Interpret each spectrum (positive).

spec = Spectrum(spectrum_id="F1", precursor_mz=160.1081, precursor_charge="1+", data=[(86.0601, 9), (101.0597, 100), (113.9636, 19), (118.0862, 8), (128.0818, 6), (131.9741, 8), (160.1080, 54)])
Likely formula C6H13N3O2 ([M+H]+, ion C6H14N3O2+). Likely class: Carboxylic acids and derivatives. (p = 0.99). Observed at 1.1 min.
Candidates for C6H13N3O2 [M+H]+, with the chance of each: Guanidinobutyric acid methyl ester, COC(=O)CCCNC(=N)N, p=0.37 | delta-guanidinovaleric acid, N=C(N)NCCCCC(=O)O, p=0.07 | not listed, p=0.56
Annotated peaks: 160.1080: C6H14N3O2+ (precursor) | 128.0818: C5H10N3O+ (CH4O lost) | 118.0862: C5H12NO2+ (CH2N2 lost) | 101.0597: C5H9O2+ (CH5N3 lost) | 86.0601: C4H8NO+ (C2H6N2O lost)

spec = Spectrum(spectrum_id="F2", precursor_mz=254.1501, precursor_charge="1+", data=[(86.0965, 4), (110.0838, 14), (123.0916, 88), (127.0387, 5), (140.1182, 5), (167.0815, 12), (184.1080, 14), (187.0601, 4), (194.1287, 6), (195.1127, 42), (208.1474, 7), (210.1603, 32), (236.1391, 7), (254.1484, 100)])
Likely formula C12H19N3O3 ([M+H]+, ion C12H20N3O3+). Likely class: Carboxylic acids and derivatives. (p = 0.86). Observed at 1.1 min.
Annotated peaks: 254.1484: C12H20N3O3+ (precursor) | 236.1391: C12H18N3O2+ (H2O lost) | 210.1603: C11H20N3O+ (CO2 lost) | 195.1127: C10H15N2O2+ (C2H5NO lost) | 194.1287: C10H16N3O+ (C2H4O2 lost) | 184.1080: C8H14N3O2+ (C4H6O lost) | 167.0815: C8H11N2O2+ (C4H9NO lost) | 140.1182: C7H14N3+ (C5H6O3 lost) | 127.0387: C6H7O3+ (C6H13N3 lost) | 123.0916: C7H11N2+ (C5H9NO3 lost) | 86.0965: C5H12N+ (C7H8N2O3 lost)

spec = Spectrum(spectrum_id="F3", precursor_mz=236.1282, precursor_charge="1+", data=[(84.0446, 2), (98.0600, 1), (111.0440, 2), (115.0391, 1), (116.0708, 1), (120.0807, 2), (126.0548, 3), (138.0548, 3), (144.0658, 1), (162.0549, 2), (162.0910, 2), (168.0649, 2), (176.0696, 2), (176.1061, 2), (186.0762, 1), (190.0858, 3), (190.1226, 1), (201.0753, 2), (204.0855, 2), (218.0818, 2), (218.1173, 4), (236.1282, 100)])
Composition C13H18NO3+; not identified further. (p = 0.99). Observed at 1.1 min.
Annotated peaks: 236.1282: C13H18NO3+ (precursor) | 218.1173: C13H16NO2+ (H2O lost) | 190.1226: C12H16NO+ (CH2O2 lost) | 190.0858: C11H12NO2+ (C2H6O lost) | 176.1061: C11H14NO+ (C2H4O2 lost) | 176.0696: C10H10NO2+ (C3H8O lost) | 168.0649: C8H10NO3+ (C5H8 lost) | 162.0910: C10H12NO+ (C3H6O2 lost) | 162.0549: C9H8NO2+ (C4H10O lost) | 144.0658: C6H10NO3+ (C7H8 lost) | 138.0548: C7H8NO2+ (C6H10O lost) | 126.0548: C6H8NO2+ (C7H10O lost) | 120.0807: C8H10N+ (C5H8O3 lost) | 116.0708: C5H10NO2+ (C8H8O lost) | 115.0391: C5H7O3+ (C8H11N lost) | 111.0440: C6H7O2+ (C7H11NO lost) | 98.0600: C5H8NO+ (C8H10O2 lost) | 84.0446: C4H6NO+ (C9H12O2 lost)

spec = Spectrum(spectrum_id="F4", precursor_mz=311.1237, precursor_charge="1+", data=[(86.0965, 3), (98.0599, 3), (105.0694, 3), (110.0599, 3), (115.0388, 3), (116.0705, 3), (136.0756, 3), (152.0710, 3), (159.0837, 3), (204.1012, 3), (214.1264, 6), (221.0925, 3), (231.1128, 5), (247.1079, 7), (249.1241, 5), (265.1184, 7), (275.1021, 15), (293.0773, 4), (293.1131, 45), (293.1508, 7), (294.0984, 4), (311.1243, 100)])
Likely formula C14H18N2O6 ([M+H]+, ion C14H19N2O6+). (p = 0.84). Observed at 1.1 min.
Annotated peaks: 311.1243: C14H19N2O6+ (precursor) | 293.1131: C14H17N2O5+ (H2O lost) | 275.1021: C14H15N2O4+ (2 H2O lost) | 265.1184: C13H17N2O4+ (CH2O2 lost) | 249.1241: C13H17N2O3+ (CH2O3 lost) | 247.1079: C13H15N2O3+ (CH2O2 + H2O lost) | 231.1128: C13H15N2O2+ (CH4O4 lost) | 221.0925: C11H13N2O3+ (C3H6O3 lost) | 204.1012: C12H14NO2+ (C2H5NO4 lost) | 152.0710: C8H10NO2+ (C6H9NO4 lost) | 136.0756: C8H10NO+ (C6H9NO5 lost) | 116.0705: C5H10NO2+ (C9H9NO4 lost) | 115.0388: C5H7O3+ (C9H12N2O3 lost) | 110.0599: C6H8NO+ | 105.0694: C8H9+ | 98.0599: C5H8NO+ | 86.0965: C5H12N+

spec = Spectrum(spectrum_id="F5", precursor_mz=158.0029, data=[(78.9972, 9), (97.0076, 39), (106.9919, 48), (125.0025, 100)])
Not annotated. Observed at 1.1 min.

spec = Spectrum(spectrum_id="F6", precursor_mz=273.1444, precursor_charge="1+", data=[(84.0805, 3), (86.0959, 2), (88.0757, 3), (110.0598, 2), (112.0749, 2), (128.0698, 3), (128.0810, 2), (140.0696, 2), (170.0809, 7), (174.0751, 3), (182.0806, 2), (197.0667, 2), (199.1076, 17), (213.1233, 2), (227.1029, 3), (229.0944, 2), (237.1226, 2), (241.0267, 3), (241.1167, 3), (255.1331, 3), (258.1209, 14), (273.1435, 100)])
Likely formula C12H20N2O5 ([M+H]+, ion C12H21N2O5+). Likely class: Carboxylic acids and derivatives. (p = 0.94). Observed at 1.1 min.
Annotated peaks: 273.1435: C12H21N2O5+ (precursor) | 258.1209: C11H18N2O5+• | 255.1331: C12H19N2O4+ (H2O lost) | 237.1226: C12H17N2O3+ (2 H2O lost) | 227.1029: C10H15N2O4+ (C2H6O lost) | 213.1233: C10H17N2O3+ (C2H4O2 lost) | 199.1076: C9H15N2O3+ (C3H6O2 lost) | 182.0806: C9H12NO3+ (C3H9NO2 lost) | 174.0751: C7H12NO4+ (C5H9NO lost) | 170.0809: C8H12NO3+ (C4H9NO2 lost) | 140.0696: C7H10NO2+ (C5H11NO3 lost) | 128.0698: C6H10NO2+ (C6H11NO3 lost) | 112.0749: C6H10NO+ (C6H11NO4 lost) | 110.0598: C6H8NO+ (C6H13NO4 lost) | 88.0757: C4H10NO+ (C8H11NO4 lost) | 86.0959: C5H12N+ (C7H9NO5 lost) | 84.0805: C5H10N+ (C7H11NO5 lost)

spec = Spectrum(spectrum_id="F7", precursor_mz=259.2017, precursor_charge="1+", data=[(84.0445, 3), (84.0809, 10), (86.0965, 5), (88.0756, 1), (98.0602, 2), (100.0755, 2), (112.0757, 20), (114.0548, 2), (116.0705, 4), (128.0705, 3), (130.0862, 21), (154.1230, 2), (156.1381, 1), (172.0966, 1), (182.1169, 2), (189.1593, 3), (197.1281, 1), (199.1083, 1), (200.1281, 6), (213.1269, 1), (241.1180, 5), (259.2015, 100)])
Composition C13H27N2O3+; not identified further. Likely class: Carboxylic acids and derivatives. (p = 1.00). Observed at 1.2 min.
Annotated peaks: 259.2015: C13H27N2O3+ (precursor) | 200.1281: C10H18NO3+ (C3H9N lost) | 197.1281: C10H17N2O2+ (C3H10O lost) | 189.1593: C9H21N2O2+ (C4H6O lost) | 182.1169: C10H16NO2+ (C3H11NO lost) | 172.0966: C8H14NO3+ (C5H13N lost) | 156.1381: C9H18NO+ (C4H9NO2 lost) | 154.1230: C9H16NO+ (C4H11NO2 lost) | 130.0862: C6H12NO2+ (C7H15NO lost) | 128.0705: C6H10NO2+ (C7H17NO lost) | 116.0705: C5H10NO2+ (C8H17NO lost) | 114.0548: C5H8NO2+ (C8H19NO lost) | 112.0757: C6H10NO+ (C7H17NO2 lost) | 100.0755: C5H10NO+ (C8H17NO2 lost) | 98.0602: C5H8NO+ (C8H19NO2 lost) | 88.0756: C4H10NO+ (C9H17NO2 lost) | 86.0965: C5H12N+ (C8H15NO3 lost) | 84.0809: C5H10N+ (C8H17NO3 lost) | 84.0445: C4H6NO+ (C9H21NO2 lost)

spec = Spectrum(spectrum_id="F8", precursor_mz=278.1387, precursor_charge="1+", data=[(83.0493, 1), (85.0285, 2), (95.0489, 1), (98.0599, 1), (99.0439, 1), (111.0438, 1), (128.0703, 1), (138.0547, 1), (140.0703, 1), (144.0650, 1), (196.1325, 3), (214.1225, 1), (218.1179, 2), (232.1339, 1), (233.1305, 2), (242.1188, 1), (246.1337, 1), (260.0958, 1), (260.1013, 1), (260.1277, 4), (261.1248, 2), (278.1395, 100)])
Composition C15H20NO4+; not identified further. (p = 0.98). Observed at 1.2 min.
Annotated peaks: 278.1395: C15H20NO4+ (precursor) | 260.1277: C15H18NO3+ (H2O lost) | 232.1339: C14H18NO2+ (CH2O2 lost) | 218.1179: C13H16NO2+ (C2H4O2 lost) | 214.1225: C14H16NO+ (CH2O2 + H2O lost) | 196.1325: C11H18NO2+ (C4H2O2 lost) | 144.0650: C6H10NO3+ (C9H10O lost) | 140.0703: C7H10NO2+ (C8H10O2 lost) | 138.0547: C7H8NO2+ (C8H12O2 lost) | 128.0703: C6H10NO2+ (C9H10O2 lost) | 111.0438: C6H7O2+ (C9H13NO2 lost) | 99.0439: C5H7O2+ (C10H13NO2 lost) | 98.0599: C5H8NO+ (C10H12O3 lost) | 95.0489: C6H7O+ (C9H13NO3 lost) | 85.0285: C4H5O2+ (C11H15NO2 lost) | 83.0493: C5H7O+ (C10H13NO3 lost)

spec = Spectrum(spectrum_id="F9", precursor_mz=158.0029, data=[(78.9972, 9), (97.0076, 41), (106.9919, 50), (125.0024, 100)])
No annotation. Observed at 1.2 min.

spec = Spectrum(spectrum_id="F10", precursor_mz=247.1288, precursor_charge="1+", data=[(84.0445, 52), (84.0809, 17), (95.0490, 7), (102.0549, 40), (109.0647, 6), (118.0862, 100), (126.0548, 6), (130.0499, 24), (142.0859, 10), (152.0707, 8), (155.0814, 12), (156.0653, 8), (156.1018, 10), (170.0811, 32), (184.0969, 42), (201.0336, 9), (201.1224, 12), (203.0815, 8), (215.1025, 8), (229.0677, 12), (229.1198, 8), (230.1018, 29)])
Likely formula C10H18N2O5 ([M+H]+, ion C10H19N2O5+). Likely class: Carboxylic acids and derivatives. (p = 0.97). Observed at 1.2 min.
Candidates for C10H18N2O5 [M+H]+, with the chance of each: gamma-glutamylvaline, CC(C)C(NC(=O)CCC(N)C(=O)O)C(=O)O, p=0.19 | not listed, p=0.81
Annotated peaks: 230.1018: C10H16NO5+ (NH3 lost) | 215.1025: C9H15N2O4+ (CH4O lost) | 201.1224: C9H17N2O3+ (CH2O2 lost) | 184.0969: C9H14NO3+ (CH5NO2 lost) | 170.0811: C8H12NO3+ (C2H7NO2 lost) | 156.1018: C8H14NO2+ (C2H5NO3 lost) | 156.0653: C7H10NO3+ (C3H9NO2 lost) | 155.0814: C7H11N2O2+ (C3H8O3 lost) | 152.0707: C8H10NO2+ (C2H9NO3 lost) | 142.0859: C7H12NO2+ (C3H7NO3 lost) | 130.0499: C5H8NO3+ (C5H11NO2 lost) | 126.0548: C6H8NO2+ (C4H11NO3 lost) | 118.0862: C5H12NO2+ (C5H7NO3 lost) | 109.0647: C7H9O+ (C3H10N2O4 lost) | 102.0549: C4H8NO2+ (C6H11NO3 lost) | 95.0490: C6H7O+ (C4H12N2O4 lost) | 84.0809: C5H10N+ (C5H9NO5 lost) | 84.0445: C4H6NO+ (C6H13NO4 lost)

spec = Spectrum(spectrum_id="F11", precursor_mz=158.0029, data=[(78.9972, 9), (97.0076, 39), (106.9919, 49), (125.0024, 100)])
No annotation. Observed at 1.3 min.

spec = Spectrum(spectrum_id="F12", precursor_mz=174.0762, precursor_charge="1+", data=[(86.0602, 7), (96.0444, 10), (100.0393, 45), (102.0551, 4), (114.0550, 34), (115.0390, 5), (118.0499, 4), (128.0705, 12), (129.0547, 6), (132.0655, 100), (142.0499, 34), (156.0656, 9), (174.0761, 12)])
Likely formula C7H11NO4 ([M+H]+, ion C7H12NO4+). (p = 0.90). Observed at 1.4 min.
Annotated peaks: 174.0761: C7H12NO4+ (precursor) | 156.0656: C7H10NO3+ (H2O lost) | 142.0499: C6H8NO3+ (CH4O lost) | 132.0655: C5H10NO3+ (C2H2O lost) | 129.0547: C6H9O3+ (CH3NO lost) | 128.0705: C6H10NO2+ (CH2O2 lost) | 118.0499: C4H8NO3+ (C3H4O lost) | 115.0390: C5H7O3+ (C2H5NO lost) | 114.0550: C5H8NO2+ (C2H4O2 lost) | 102.0551: C4H8NO2+ (C3H4O2 lost) | 100.0393: C4H6NO2+ (C3H6O2 lost) | 96.0444: C5H6NO+ (C2H6O3 lost) | 86.0602: C4H8NO+ (C3H4O3 lost)

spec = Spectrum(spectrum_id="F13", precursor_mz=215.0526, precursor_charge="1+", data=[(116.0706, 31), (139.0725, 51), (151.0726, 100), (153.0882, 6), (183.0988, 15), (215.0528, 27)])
Unassigned. Observed at 1.4 min.

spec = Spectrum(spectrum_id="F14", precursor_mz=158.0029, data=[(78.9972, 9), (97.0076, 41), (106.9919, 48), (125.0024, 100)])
No confident match or formula. Observed at 1.4 min.

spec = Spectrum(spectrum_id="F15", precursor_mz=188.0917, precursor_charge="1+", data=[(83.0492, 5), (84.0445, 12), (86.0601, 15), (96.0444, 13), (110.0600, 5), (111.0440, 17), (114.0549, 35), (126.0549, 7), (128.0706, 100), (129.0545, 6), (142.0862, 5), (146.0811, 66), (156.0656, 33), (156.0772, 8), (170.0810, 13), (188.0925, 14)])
Composition C8H14NO4+; not identified further. Likely class: Organooxygen compounds. (p = 1.00). Observed at 1.4 min.
Annotated peaks: 188.0925: C8H14NO4+ (precursor) | 170.0810: C8H12NO3+ (H2O lost) | 156.0656: C7H10NO3+ (CH4O lost) | 146.0811: C6H12NO3+ (C2H2O lost) | 142.0862: C7H12NO2+ (CH2O2 lost) | 129.0545: C6H9O3+ (C2H5NO lost) | 128.0706: C6H10NO2+ (C2H4O2 lost) | 126.0549: C6H8NO2+ (C2H6O2 lost) | 114.0549: C5H8NO2+ (C3H6O2 lost) | 111.0440: C6H7O2+ (C2H7NO2 lost) | 110.0600: C6H8NO+ (C2H6O3 lost) | 96.0444: C5H6NO+ (C3H8O3 lost) | 86.0601: C4H8NO+ (C4H6O3 lost) | 84.0445: C4H6NO+ (C4H8O3 lost) | 83.0492: C5H7O+ (C3H7NO3 lost)

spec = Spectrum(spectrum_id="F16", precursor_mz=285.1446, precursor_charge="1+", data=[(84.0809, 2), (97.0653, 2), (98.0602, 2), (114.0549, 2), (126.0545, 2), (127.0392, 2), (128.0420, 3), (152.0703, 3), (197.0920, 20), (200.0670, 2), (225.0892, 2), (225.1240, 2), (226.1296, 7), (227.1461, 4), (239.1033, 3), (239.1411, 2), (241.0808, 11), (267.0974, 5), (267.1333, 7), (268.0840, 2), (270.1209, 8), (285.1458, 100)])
Likely formula C13H20N2O5 ([M+H]+, ion C13H21N2O5+). (p = 0.90). Observed at 1.5 min.
Candidates for C13H20N2O5 [M+H]+, with the chance of each: Palythene, CC=CNC1=C(OC)C(=NCC(=O)O)CC(O)(CO)C1, p=0.27 | CCC=NC1=C(OC)C(=NCC(=O)O)CC(O)(CO)C1, p=0.11 | not listed, p=0.62
Annotated peaks: 285.1458: C13H21N2O5+ (precursor) | 270.1209: C12H18N2O5+• | 267.1333: C13H19N2O4+ (H2O lost) | 239.1033: C11H15N2O4+ (C2H6O lost) | 225.1240: C11H17N2O3+ (C2H4O2 lost) | 200.0670: C9H12O5+• | 197.0920: C9H13N2O3+ (C4H8O2 lost) | 152.0703: C8H10NO2+ (C5H11NO3 lost) | 127.0392: C6H7O3+ (C7H14N2O2 lost) | 126.0545: C6H8NO2+ (C7H13NO3 lost) | 114.0549: C5H8NO2+ (C8H13NO3 lost) | 98.0602: C5H8NO+ (C8H13NO4 lost) | 97.0653: C6H9O+ (C7H12N2O4 lost) | 84.0809: C5H10N+

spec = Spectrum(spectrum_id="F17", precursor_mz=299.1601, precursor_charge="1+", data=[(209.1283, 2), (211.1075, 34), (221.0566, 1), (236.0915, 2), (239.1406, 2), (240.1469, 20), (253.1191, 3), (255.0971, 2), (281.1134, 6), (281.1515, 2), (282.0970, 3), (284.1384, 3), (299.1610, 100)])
Likely formula C14H22N2O5 ([M+H]+, ion C14H23N2O5+). Likely class: Carboxylic acids and derivatives. (p = 0.97). Observed at 1.5 min.
Annotated peaks: 299.1610: C14H23N2O5+ (precursor) | 255.0971: C11H15N2O5+ (C3H8 lost) | 253.1191: C12H17N2O4+ (C2H6O lost) | 240.1469: C12H20N2O3+• | 236.0915: C12H14NO4+ (C2H9NO lost) | 211.1075: C10H15N2O3+ (C4H8O2 lost) | 209.1283: C11H17N2O2+ (C3H6O3 lost)

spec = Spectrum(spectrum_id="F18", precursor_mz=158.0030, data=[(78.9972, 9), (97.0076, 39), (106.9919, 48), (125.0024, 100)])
Unknown. Observed at 1.5 min.

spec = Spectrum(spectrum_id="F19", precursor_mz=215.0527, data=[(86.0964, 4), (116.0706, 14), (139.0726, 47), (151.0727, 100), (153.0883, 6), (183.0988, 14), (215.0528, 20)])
No confident match or formula. Observed at 1.6 min.

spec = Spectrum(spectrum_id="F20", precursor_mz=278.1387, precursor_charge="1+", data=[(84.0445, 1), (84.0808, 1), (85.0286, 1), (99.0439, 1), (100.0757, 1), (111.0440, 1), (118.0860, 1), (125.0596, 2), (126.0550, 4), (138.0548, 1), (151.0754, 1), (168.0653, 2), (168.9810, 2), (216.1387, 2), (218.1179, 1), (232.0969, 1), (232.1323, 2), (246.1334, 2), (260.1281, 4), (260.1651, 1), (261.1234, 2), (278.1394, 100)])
Composition C15H20NO4+; not identified further. (p = 0.98). Observed at 1.6 min.
Annotated peaks: 278.1394: C15H20NO4+ (precursor) | 260.1281: C15H18NO3+ (H2O lost) | 232.1323: C14H18NO2+ (CH2O2 lost) | 232.0969: C13H14NO3+ (C2H6O lost) | 218.1179: C13H16NO2+ (C2H4O2 lost) | 216.1387: C14H18NO+ (CH2O3 lost) | 168.0653: C8H10NO3+ (C7H10O lost) | 151.0754: C9H11O2+ (C6H9NO2 lost) | 138.0548: C7H8NO2+ (C8H12O2 lost) | 126.0550: C6H8NO2+ (C9H12O2 lost) | 125.0596: C7H9O2+ (C8H11NO2 lost) | 118.0860: C5H12NO2+ (C10H8O2 lost) | 111.0440: C6H7O2+ (C9H13NO2 lost) | 100.0757: C5H10NO+ (C10H10O3 lost) | 99.0439: C5H7O2+ (C10H13NO2 lost) | 85.0286: C4H5O2+ (C11H15NO2 lost) | 84.0808: C5H10N+ (C10H10O4 lost) | 84.0445: C4H6NO+ (C11H14O3 lost)

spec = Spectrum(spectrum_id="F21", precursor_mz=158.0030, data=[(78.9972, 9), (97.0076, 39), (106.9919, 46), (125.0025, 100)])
Unassigned. Observed at 1.6 min.

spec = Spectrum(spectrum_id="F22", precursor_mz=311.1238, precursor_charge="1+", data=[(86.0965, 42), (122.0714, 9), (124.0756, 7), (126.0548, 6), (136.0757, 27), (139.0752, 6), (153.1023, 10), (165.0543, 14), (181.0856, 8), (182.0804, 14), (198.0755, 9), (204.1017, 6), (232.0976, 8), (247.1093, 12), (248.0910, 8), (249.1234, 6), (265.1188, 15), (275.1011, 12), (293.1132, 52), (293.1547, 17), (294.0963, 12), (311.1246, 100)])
Composition C14H19N2O6+; not identified further. (p = 1.00). Observed at 1.7 min.
Annotated peaks: 311.1246: C14H19N2O6+ (precursor) | 294.0963: C14H16NO6+ (NH3 lost) | 293.1132: C14H17N2O5+ (H2O lost) | 265.1188: C13H17N2O4+ (CH2O2 lost) | 249.1234: C13H17N2O3+ (CH2O3 lost) | 248.0910: C13H14NO4+ (CH5NO2 lost) | 232.0976: C13H14NO3+ (CH5NO3 lost) | 204.1017: C12H14NO2+ (C2H5NO4 lost) | 198.0755: C9H12NO4+ (C5H7NO2 lost) | 182.0804: C9H12NO3+ (C5H7NO3 lost) | 181.0856: C10H13O3+ (C4H6N2O3 lost) | 165.0543: C9H9O3+ (C5H10N2O3 lost) | 153.1023: C8H13N2O+ (C6H6O5 lost) | 139.0752: C8H11O2+ (C6H8N2O4 lost) | 136.0757: C8H10NO+ (C6H9NO5 lost) | 126.0548: C6H8NO2+ (C8H11NO4 lost) | 124.0756: C7H10NO+ (C7H9NO5 lost) | 86.0965: C5H12N+

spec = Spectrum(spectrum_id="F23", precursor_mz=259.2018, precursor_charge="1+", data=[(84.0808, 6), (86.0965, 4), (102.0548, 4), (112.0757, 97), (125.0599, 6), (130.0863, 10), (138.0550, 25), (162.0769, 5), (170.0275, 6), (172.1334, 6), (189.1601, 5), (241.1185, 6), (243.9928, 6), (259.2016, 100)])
Composition C13H27N2O3+; not identified further. (p = 0.98). Observed at 1.7 min.
Annotated peaks: 259.2016: C13H27N2O3+ (precursor) | 189.1601: C9H21N2O2+ (C4H6O lost) | 172.1334: C9H18NO2+ (C4H9NO lost) | 138.0550: C7H8NO2+ (C6H19NO lost) | 130.0863: C6H12NO2+ (C7H15NO lost) | 125.0599: C7H9O2+ (C6H18N2O lost) | 112.0757: C6H10NO+ (C7H17NO2 lost) | 102.0548: C4H8NO2+ (C9H19NO lost) | 86.0965: C5H12N+ (C8H15NO3 lost) | 84.0808: C5H10N+ (C8H17NO3 lost)

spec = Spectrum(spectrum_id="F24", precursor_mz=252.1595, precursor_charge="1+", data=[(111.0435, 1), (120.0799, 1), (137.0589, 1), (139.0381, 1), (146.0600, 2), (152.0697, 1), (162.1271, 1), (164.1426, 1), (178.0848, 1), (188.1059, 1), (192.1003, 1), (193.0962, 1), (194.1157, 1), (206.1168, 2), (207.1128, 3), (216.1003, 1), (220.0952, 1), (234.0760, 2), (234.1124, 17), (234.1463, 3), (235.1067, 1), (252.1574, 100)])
Not annotated. Observed at 1.7 min.

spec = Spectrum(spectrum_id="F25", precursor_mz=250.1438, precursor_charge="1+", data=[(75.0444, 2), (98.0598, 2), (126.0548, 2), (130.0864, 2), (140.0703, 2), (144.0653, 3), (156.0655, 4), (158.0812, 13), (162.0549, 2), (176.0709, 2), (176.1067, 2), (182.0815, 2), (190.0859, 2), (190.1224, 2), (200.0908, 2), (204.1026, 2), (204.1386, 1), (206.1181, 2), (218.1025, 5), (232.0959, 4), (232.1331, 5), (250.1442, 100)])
Composition C14H20NO3+; not identified further. (p = 1.00). Observed at 1.7 min.
Annotated peaks: 250.1442: C14H20NO3+ (precursor) | 232.1331: C14H18NO2+ (H2O lost) | 206.1181: C12H16NO2+ (C2H4O lost) | 204.1386: C13H18NO+ (CH2O2 lost) | 204.1026: C12H14NO2+ (C2H6O lost) | 190.1224: C12H16NO+ (C2H4O2 lost) | 190.0859: C11H12NO2+ (C3H8O lost) | 182.0815: C9H12NO3+ (C5H8 lost) | 176.1067: C11H14NO+ (C3H6O2 lost) | 176.0709: C10H10NO2+ (C4H10O lost) | 162.0549: C9H8NO2+ (C5H12O lost) | 158.0812: C7H12NO3+ (C7H8 lost) | 156.0655: C7H10NO3+ (C7H10 lost) | 144.0653: C6H10NO3+ (C8H10 lost) | 140.0703: C7H10NO2+ (C7H10O lost) | 130.0864: C6H12NO2+ (C8H8O lost) | 126.0548: C6H8NO2+ (C8H12O lost) | 98.0598: C5H8NO+ (C9H12O2 lost) | 75.0444: C3H7O2+ (C11H13NO lost)

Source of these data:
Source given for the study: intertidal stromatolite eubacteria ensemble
MS platform: Q Exactive
Site: S9
Method: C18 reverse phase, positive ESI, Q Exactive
Setting: marine water
Material: pool water (dissolved organic matter)
Project: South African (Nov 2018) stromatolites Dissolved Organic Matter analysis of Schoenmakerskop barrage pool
